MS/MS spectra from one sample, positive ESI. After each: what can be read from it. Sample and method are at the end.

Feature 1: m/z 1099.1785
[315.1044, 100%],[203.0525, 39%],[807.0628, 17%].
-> Unknown. It comes off at 2.6 min.

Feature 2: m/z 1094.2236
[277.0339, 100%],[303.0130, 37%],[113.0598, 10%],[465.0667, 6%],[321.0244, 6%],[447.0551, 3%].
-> No confident match or formula. It comes off at 2.6 min.

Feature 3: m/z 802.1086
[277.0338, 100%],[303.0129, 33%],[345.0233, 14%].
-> Assigned ions: 345.0233 C16H9O9+, 277.0338 C13H9O7+. Ion C34H28NO22+, likely [M+NH4]+ of C34H24O22; structure open. Likely class: Tannins. It comes off at 2.6 min.
Ranked candidates for C34H24O22 [M+NH4]+: Pedunculagin, O=C1OCC2OC(O)C3OC(=O)c4cc(O)c(O)c(O)c4-c4c(cc(O)c(O)c4O)C(=O)OC3C2OC(=O)c2cc(O)c(O)c(O)c2-c2c1cc(O)c(O)c2O: 53%; Casuariin, O=C1OCC(O)C(C2OC(=O)c3cc(O)c(O)c(O)c3-c3c(O)c(O)c(O)c4c3C(=O)OC2C4O)OC(=O)c2cc(O)c(O)c(O)c2-c2c1cc(O)c(O)c2O: 8%; something else: 39%

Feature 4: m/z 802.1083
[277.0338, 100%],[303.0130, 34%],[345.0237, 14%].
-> Ion C34H28NO22+, likely [M+NH4]+ of C34H24O22; structure open. Likely class: Tannins. It comes off at 2.7 min.
Ranked candidates for C34H24O22 [M+NH4]+: Pedunculagin, O=C1OCC2OC(O)C3OC(=O)c4cc(O)c(O)c(O)c4-c4c(cc(O)c(O)c4O)C(=O)OC3C2OC(=O)c2cc(O)c(O)c(O)c2-c2c1cc(O)c(O)c2O: 53%; Casuariin, O=C1OCC(O)C(C2OC(=O)c3cc(O)c(O)c(O)c3-c3c(O)c(O)c(O)c4c3C(=O)OC2C4O)OC(=O)c2cc(O)c(O)c(O)c2-c2c1cc(O)c(O)c2O: 8%; something else: 39%

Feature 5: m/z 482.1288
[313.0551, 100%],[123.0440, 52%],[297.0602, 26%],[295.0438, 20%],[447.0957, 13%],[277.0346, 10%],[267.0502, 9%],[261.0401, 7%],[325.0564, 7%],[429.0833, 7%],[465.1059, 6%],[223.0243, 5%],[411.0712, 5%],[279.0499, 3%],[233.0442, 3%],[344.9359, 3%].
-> Ion C21H24NO12+, likely [M+NH4]+ of C21H20O12; structure open. Likely class: Flavonoids. It comes off at 2.8 min.

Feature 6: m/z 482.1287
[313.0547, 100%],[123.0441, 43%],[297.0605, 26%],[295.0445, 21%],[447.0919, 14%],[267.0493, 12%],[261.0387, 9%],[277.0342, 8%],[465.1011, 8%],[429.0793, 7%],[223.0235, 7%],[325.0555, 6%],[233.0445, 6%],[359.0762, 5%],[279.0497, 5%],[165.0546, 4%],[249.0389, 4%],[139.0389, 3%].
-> Ion C21H24NO12+, likely [M+NH4]+ of C21H20O12; structure open. Likely class: Flavonoids. It comes off at 2.8 min.

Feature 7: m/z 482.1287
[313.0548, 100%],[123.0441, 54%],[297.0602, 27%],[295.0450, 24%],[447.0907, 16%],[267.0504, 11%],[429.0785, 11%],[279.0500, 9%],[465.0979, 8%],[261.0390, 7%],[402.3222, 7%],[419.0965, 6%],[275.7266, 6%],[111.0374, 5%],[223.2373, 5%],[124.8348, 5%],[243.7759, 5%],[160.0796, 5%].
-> Peaks explained: 313.0548 C13H13O9+, 297.0602 C13H13O8+, 295.0450 C13H11O8+, 123.0441 C7H7O2+. Ion C21H24NO12+, likely [M+NH4]+ of C21H20O12; structure open. Likely class: Flavonoids. It comes off at 2.8 min.

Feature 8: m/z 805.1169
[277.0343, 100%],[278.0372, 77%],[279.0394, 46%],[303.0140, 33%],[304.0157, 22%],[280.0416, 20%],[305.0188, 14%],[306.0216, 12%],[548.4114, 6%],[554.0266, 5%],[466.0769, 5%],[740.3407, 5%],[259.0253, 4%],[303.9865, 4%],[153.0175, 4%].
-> Unassigned. It comes off at 2.8 min.

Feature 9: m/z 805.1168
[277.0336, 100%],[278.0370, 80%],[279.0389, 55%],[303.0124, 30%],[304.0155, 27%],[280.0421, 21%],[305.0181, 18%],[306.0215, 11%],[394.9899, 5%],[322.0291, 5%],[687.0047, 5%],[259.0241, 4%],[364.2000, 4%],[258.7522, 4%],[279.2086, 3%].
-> No annotation. It comes off at 2.9 min.

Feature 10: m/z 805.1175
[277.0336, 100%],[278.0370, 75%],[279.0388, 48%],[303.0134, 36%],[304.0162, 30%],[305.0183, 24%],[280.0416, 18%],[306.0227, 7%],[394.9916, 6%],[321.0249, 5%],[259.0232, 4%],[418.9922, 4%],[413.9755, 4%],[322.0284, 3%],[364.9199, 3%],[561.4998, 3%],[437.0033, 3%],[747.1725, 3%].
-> Unassigned. It comes off at 3.0 min.

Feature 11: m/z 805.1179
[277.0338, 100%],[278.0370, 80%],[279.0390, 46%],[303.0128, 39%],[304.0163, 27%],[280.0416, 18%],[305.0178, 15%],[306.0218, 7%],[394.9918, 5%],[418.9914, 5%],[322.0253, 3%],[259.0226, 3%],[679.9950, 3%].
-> Not annotated. It comes off at 3.0 min.

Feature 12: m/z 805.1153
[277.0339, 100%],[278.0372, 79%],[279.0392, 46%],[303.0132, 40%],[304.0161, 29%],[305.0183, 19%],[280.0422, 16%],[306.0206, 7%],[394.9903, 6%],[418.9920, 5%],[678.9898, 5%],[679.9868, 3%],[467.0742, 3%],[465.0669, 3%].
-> No annotation. It comes off at 3.0 min.

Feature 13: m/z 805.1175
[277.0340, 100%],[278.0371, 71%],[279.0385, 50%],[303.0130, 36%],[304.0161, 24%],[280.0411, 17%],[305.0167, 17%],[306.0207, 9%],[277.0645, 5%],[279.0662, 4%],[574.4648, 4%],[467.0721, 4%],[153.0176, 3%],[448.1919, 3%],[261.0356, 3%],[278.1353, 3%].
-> Unassigned. It comes off at 3.1 min.

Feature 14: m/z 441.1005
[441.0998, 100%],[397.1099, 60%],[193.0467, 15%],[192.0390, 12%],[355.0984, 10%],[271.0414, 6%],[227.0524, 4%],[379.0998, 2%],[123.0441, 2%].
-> Peaks explained: 397.1099 C16H22NaO10+, 227.0524 C8H12NaO6+, 193.0467 C8H10NaO4+. Ion C17H22NaO12+, likely [M+Na]+ of C17H22O12; structure open. Likely class: Organooxygen compounds. It comes off at 3.3 min.
Ranked candidates for C17H22O12 [M+Na]+: COc1cc(O)cc(OC)c1OC1OC(COC(=O)CC(=O)O)C(O)C(O)C1O (in silico): 13%; COc1cc(OC2OC(COC(=O)CC(=O)O)C(O)C(O)C2O)cc(OC)c1O (in silico): 11%; something else: 76%

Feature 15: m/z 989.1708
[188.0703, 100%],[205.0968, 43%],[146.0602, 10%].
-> Unknown. It comes off at 3.3 min.

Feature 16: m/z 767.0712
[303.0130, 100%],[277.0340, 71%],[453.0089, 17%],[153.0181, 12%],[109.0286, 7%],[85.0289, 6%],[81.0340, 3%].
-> Ion formula C34H23O21+; adduct and structure open. It comes off at 3.4 min.
Ranked candidates: Pedunculagin, O=C1OCC2OC(O)C3OC(=O)c4cc(O)c(O)c(O)c4-c4c(cc(O)c(O)c4O)C(=O)OC3C2OC(=O)c2cc(O)c(O)c(O)c2-c2c1cc(O)c(O)c2O as [M+H-H2O]+: 17%; O=C1OCC2OC(OC(=O)c3cc(O)c(O)c(O)c3-c3c1cc(O)c(O)c3O)C1OC(=O)c3cc(O)c(O)c4oc5c(O)c(O)cc(c5c34)C(=O)OC2C1O as [M+H]+: 3%; something else: 80%

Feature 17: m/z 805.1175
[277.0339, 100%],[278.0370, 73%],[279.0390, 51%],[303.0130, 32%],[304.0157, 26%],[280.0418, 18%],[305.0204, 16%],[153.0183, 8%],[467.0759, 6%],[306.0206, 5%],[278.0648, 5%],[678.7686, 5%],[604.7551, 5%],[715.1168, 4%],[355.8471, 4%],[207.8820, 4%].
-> Not annotated. It comes off at 3.4 min.

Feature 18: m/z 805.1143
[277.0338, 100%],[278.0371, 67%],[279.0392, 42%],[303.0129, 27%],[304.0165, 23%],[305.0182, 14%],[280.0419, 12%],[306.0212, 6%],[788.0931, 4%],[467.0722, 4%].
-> Not annotated. It comes off at 3.4 min.

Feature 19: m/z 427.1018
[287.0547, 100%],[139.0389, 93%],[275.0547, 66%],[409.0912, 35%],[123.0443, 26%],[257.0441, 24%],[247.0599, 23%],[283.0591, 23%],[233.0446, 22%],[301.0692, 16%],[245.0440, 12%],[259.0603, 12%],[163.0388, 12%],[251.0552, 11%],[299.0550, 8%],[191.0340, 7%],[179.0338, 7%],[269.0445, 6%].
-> Ion C22H19O9+, likely [M+H]+ of C22H18O9; structure open. It comes off at 3.5 min.

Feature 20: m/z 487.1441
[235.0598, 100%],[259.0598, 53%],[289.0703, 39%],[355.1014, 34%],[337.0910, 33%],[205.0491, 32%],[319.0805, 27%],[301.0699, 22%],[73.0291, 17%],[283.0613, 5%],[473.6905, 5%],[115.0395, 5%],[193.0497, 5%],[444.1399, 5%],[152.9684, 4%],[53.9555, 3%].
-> Fragment formulas: 355.1014 C16H19O9+, 289.0703 C15H13O6+, 259.0598 C14H11O5+, 235.0598 C12H11O5+. Ion C21H27O13+, likely [M+H]+ of C21H26O13; structure open. Likely class: Organooxygen compounds. It comes off at 3.6 min.
Ranked candidates for C21H26O13 [M+H]+: Cc1cc(=O)c2c(O)c(C3OC(COC4OCC(O)(CO)C4O)C(O)C(O)C3O)c(O)cc2o1 (in silico): 12%; something else: 88%

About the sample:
Source: Camellia japonica
Instrument: Orbitrap Fusion
Run details: setting: botanical garden, adult live plants; material: flower
Study: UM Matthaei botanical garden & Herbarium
